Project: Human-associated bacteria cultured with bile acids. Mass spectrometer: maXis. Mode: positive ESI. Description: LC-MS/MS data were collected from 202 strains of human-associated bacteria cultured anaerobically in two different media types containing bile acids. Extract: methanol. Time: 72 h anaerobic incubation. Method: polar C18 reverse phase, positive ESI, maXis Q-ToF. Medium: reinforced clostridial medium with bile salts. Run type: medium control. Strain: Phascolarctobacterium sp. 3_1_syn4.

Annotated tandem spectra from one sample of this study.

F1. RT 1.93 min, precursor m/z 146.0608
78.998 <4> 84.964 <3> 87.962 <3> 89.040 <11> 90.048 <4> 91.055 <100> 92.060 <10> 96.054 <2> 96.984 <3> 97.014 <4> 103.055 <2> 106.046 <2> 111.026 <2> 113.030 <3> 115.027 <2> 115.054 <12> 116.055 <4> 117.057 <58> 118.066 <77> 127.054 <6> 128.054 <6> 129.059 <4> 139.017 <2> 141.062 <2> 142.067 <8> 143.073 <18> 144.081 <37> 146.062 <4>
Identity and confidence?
Composition C9H8NO+; not identified further.
Annotated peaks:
  91.055: C7H7+
  117.057: C8H7N+•
  118.066: C8H8N+

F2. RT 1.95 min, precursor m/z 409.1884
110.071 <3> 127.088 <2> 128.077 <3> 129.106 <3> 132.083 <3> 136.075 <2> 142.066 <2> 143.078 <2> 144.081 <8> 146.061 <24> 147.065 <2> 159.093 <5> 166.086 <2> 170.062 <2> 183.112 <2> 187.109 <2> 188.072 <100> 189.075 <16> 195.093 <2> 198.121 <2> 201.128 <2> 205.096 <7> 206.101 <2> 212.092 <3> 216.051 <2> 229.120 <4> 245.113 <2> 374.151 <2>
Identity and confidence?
Composition C22H25N4O4+; not identified further.
Candidates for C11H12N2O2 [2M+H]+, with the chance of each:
  0.30 Tryptophan, NC(Cc1c[nH]c2ccccc12)C(=O)O
  0.70 other
Annotated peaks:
  144.081: C10H10N+
  188.072: C11H10NO2+
  205.096: C11H13N2O2+

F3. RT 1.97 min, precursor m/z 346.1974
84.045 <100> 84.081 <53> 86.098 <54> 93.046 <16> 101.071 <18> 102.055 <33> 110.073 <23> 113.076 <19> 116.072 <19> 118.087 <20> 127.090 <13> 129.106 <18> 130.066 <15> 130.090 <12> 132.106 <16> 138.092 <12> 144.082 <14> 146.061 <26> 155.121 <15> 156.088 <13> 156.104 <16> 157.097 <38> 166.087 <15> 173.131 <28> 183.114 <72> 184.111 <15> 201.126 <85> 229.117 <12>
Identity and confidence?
C15H28N3O6+; most likely C15H27N3O6 as [M+H]+. No structure assigned.
Annotated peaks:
  84.045: C4H6NO+
  84.081: C5H10N+
  101.071: C4H9N2O+
  102.055: C4H8NO2+
  130.066: C9H8N+
  138.092: C8H12NO+
  157.097: C7H13N2O2+
  166.087: C9H12NO2+
  183.114: C9H15N2O2+
  201.126: C12H15N3+•
  229.117: C10H17N2O4+

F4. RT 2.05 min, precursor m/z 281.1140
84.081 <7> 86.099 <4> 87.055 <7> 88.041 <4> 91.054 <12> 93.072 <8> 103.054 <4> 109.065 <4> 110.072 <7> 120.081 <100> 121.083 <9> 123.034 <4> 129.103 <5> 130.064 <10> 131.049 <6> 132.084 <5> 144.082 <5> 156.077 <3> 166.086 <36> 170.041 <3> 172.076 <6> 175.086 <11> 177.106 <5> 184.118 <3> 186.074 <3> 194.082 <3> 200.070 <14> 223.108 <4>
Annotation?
Formula C13H16N2O5, ion [M+H]+. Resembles Asp-Phe (NC(CC(=O)O)C(=O)NC(Cc1ccccc1)C(=O)O) but not peak for peak; possibly an isomer.
Annotated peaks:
  91.054: C7H7+
  103.054: C8H7+
  120.081: C8H10N+
  131.049: C9H7O+
  144.082: C10H10N+
  166.086: C9H12NO2+
  172.076: C11H10NO+
  175.086: C10H11N2O+
  200.070: C12H10NO2+

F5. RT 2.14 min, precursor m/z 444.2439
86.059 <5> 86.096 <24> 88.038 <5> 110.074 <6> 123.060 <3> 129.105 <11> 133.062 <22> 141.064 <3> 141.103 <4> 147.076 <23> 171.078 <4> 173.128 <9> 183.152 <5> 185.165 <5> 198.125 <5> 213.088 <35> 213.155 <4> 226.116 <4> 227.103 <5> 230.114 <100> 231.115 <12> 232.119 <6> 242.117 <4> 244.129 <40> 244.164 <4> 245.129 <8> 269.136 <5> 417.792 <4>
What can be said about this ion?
C19H34N5O7+; most likely C19H33N5O7 as [M+H]+. No structure assigned.
Annotated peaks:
  86.059: C4H8NO+
  86.096: C5H12N+
  133.062: C4H9N2O3+
  141.103: C7H13N2O+
  147.076: C5H11N2O3+
  173.128: C8H17N2O2+
  185.165: C10H21N2O+
  213.088: C9H13N2O4+
  227.103: C10H15N2O4+
  230.114: C9H16N3O4+
  244.129: C10H18N3O4+
  269.136: C9H21N2O7+

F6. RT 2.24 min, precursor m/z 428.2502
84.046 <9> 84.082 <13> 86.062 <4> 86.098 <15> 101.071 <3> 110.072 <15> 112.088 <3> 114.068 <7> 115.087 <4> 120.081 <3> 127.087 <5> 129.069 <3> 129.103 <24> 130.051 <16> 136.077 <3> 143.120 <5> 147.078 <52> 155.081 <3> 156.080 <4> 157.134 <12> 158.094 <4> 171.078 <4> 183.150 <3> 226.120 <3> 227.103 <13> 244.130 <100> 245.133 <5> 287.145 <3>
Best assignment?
C19H34N5O6+; most likely C19H33N5O6 as [M+H]+. No structure assigned.
Candidates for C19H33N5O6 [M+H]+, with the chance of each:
  0.08 CCC(C)C(NC(=O)C(C)N)C(=O)N1CCCC1C(=O)NC(CCC(N)=O)C(=O)O (in silico)
  0.05 CC(C)CC(NC(=O)C(C)N)C(=O)N1CCCC1C(=O)NC(CCC(N)=O)C(=O)O (in silico)
  0.87 other
Annotated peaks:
  110.072: C5H8N3+
  115.087: C5H11N2O+
  127.087: C6H11N2O+
  129.103: C6H13N2O+
  157.134: C8H17N2O+
  227.103: C10H15N2O4+
  244.130: C10H18N3O4+

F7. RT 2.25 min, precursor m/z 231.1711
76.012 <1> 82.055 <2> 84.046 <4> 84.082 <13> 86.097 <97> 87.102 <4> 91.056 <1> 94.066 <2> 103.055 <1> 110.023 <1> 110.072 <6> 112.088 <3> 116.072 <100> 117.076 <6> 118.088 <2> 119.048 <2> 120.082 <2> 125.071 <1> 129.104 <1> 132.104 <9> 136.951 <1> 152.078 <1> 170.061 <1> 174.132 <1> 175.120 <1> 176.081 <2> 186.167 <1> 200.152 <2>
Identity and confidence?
C11H23N2O3+; most likely C11H22N2O3 as [M+H]+. No structure assigned.
Annotated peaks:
  84.082: C5H10N+
  86.097: C5H12N+
  116.072: C5H10NO2+

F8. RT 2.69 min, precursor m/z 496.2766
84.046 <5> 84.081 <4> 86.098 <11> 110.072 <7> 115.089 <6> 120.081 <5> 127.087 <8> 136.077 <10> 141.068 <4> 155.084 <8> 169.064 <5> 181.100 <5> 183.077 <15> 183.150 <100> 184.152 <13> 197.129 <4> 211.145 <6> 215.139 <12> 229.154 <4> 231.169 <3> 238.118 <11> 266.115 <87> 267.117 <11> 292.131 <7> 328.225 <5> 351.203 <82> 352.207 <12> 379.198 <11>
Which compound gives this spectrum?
C23H38N5O7+; most likely C23H37N5O7 as [M+H]+. No structure assigned. Likely class: Polypeptides.
Candidates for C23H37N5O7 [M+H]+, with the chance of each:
  0.15 CCC(C)C(NC(=O)C1CCCN1C(=O)CNC(=O)C1CCC(=O)N1)C(=O)NC(C(=O)O)C(C)C (in silico)
  0.04 CC(C)CC(NC(=O)C1CCCN1C(=O)CNC(=O)C1CCC(=O)N1)C(=O)NC(C(=O)O)C(C)C (in silico)
  0.81 other
Annotated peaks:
  110.072: C5H8N3+
  120.081: C8H10N+
  127.087: C6H11N2O+
  169.064: C12H9O+
  183.077: C8H11N2O3+
  183.150: C10H19N2O+
  211.145: C11H19N2O2+
  215.139: C10H19N2O3+
  229.154: C11H21N2O3+
  238.118: C11H16N3O3+
  351.203: C17H27N4O4+
  379.198: C18H27N4O5+

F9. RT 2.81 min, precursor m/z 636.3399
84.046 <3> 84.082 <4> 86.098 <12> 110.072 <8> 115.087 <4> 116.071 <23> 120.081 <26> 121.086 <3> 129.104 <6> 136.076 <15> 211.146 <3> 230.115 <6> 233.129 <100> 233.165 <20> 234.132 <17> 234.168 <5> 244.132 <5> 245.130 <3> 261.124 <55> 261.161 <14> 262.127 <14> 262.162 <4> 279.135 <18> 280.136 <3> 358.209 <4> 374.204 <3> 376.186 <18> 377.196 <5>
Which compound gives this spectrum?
C34H46N5O7+; most likely C34H45N5O7 as [M+H]+. No structure assigned.
Candidates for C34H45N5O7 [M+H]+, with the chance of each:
  0.07 CCC(C)C(NC(=O)C(N)Cc1ccccc1)C(=O)N1CCCC1C(=O)NC(Cc1ccc(O)cc1)C(=O)N1CCCC1C(=O)O (in silico)
  0.05 CC(C)CC(NC(=O)C(N)Cc1ccccc1)C(=O)N1CCCC1C(=O)NC(Cc1ccc(O)cc1)C(=O)N1CCCC1C(=O)O (in silico)
  0.88 other
Annotated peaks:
  116.071: C5H10NO2+
  120.081: C8H10N+
  136.076: C8H10NO+
  233.129: C13H17N2O2+
  233.165: C14H21N2O+
  261.124: C14H17N2O3+
  261.161: C15H21N2O2+
  279.135: C14H19N2O4+
  358.209: C15H28N5O5+
  376.186: C19H26N3O5+

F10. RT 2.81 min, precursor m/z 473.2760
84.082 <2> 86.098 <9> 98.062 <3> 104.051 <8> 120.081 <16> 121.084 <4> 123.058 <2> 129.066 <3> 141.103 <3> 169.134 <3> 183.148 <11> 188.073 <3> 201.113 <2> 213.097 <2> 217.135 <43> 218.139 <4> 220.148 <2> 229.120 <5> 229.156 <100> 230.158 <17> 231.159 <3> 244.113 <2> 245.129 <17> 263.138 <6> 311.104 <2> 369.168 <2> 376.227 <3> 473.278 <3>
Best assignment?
C25H37N4O5+; most likely C25H36N4O5 as [M+H]+. No structure assigned.
Candidates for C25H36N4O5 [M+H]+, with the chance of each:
  0.19 CCC(C)C(NC(=O)C1CCCN1C(=O)C(Cc1ccccc1)NC(=O)C1CCCN1)C(=O)O (in silico)
  0.03 CC(C)CC(NC(=O)C1CCCN1C(=O)C(Cc1ccccc1)NC(=O)C1CCCN1)C(=O)O (in silico)
  0.78 other
Annotated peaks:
  120.081: C8H10N+
  217.135: C13H17N2O+
  229.156: C14H19N3+•
  245.129: C14H17N2O2+
  263.138: C14H19N2O3+
  473.278: C25H37N4O5+ (precursor)

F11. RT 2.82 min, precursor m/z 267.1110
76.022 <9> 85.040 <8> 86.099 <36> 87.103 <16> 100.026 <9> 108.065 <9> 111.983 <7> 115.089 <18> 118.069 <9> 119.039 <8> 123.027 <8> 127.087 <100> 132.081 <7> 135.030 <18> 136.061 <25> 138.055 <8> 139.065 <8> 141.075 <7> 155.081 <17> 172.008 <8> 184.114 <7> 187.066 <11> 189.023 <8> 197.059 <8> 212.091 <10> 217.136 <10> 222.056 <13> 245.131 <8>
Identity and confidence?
Composition C14H16N2NaO2+; not identified further. This ion alone may not settle the call.
Annotated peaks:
  85.040: C3H5N2O+
  127.087: C6H11N2O+
  132.081: C9H10N+
  138.055: C7H8NO2+
  155.081: C7H11N2O2+
  197.059: C13H9O2+
  212.091: C11H13N2NaO+•

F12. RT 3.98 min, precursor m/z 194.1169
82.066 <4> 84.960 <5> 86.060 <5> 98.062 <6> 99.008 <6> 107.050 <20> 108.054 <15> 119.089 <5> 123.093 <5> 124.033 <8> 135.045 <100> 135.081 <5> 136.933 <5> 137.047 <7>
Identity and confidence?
Composition C11H16NO2+; not identified further.
Annotated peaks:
  82.066: C5H8N+
  86.060: C4H8NO+
  107.050: C7H7O+
  135.045: C8H7O2+
  135.081: C9H11O+

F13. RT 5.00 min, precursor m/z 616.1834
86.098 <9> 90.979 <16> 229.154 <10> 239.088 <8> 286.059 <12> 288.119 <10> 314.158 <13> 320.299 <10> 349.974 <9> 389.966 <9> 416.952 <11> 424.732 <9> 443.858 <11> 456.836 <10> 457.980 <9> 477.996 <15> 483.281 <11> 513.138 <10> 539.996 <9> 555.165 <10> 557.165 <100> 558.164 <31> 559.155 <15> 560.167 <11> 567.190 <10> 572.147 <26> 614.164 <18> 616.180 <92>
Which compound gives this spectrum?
Unknown.

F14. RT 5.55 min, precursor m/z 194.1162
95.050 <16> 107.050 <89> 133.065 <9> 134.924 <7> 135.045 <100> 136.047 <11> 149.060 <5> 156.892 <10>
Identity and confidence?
Composition C11H16NO2+; not identified further.
Candidates, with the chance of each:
  0.14 (4-carboxyphenyl)methyl-trimethylazanium, C[N+](C)(C)Cc1ccc(C(=O)O)cc1 as [M]+
  0.03 2-phenyl-2-(trimethylazaniumyl)acetate, C[N+](C)(C)C(C(=O)[O-])c1ccccc1 as [M+H]+
  0.03 C[N+](C)(C)CC(=O)c1ccc(O)cc1 as [M]+ (in silico)
  0.80 other
Annotated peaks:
  95.050: C6H7O+
  133.065: C9H9O+
  135.045: C8H7O2+
  149.060: C9H9O2+

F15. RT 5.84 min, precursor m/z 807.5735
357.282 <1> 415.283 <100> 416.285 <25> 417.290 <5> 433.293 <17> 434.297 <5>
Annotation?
Composition C48H80NaO8+; not identified further.

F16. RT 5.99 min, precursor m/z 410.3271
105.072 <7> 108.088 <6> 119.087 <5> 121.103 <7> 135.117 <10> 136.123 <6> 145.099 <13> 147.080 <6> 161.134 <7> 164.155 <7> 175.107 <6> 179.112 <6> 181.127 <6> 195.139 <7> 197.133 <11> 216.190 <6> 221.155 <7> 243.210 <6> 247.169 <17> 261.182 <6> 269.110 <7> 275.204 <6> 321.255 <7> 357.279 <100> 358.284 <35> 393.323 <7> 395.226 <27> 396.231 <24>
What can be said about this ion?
Composition C24H44NO4+; not identified further.
Candidates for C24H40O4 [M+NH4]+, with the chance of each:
  0.11 Deoxycholic acid, CC(CCC(=O)O)C1CCC2C3CCC4CC(O)CCC4(C)C3CC(O)C12C
  0.07 Hyodeoxycholic acid, CC(CCC(=O)O)C1CCC2C3CC(O)C4CC(O)CCC4(C)C3CCC12C
  0.05 11beta,12beta-Dihydroxy-5beta-cholan-24-oic Acid, CC(CCC(=O)O)C1CCC2C3CCC4CCCCC4(C)C3C(O)C(O)C12C
  0.04 ChenoDeoxyCholic acid, CC(CCC(=O)O)C1CCC2C3C(O)CC4CC(O)CCC4(C)C3CCC12C
  0.04 Isodeoxycholic acid, CC(CCC(=O)O)C1CCC2C3C(O)CC4CCCCC4(C)C3CC(O)C12C
  0.69 other
Annotated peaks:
  135.117: C10H15+
  147.080: C10H11O+
  197.133: C15H17+
  221.155: C14H21O2+
  357.279: C24H37O2+
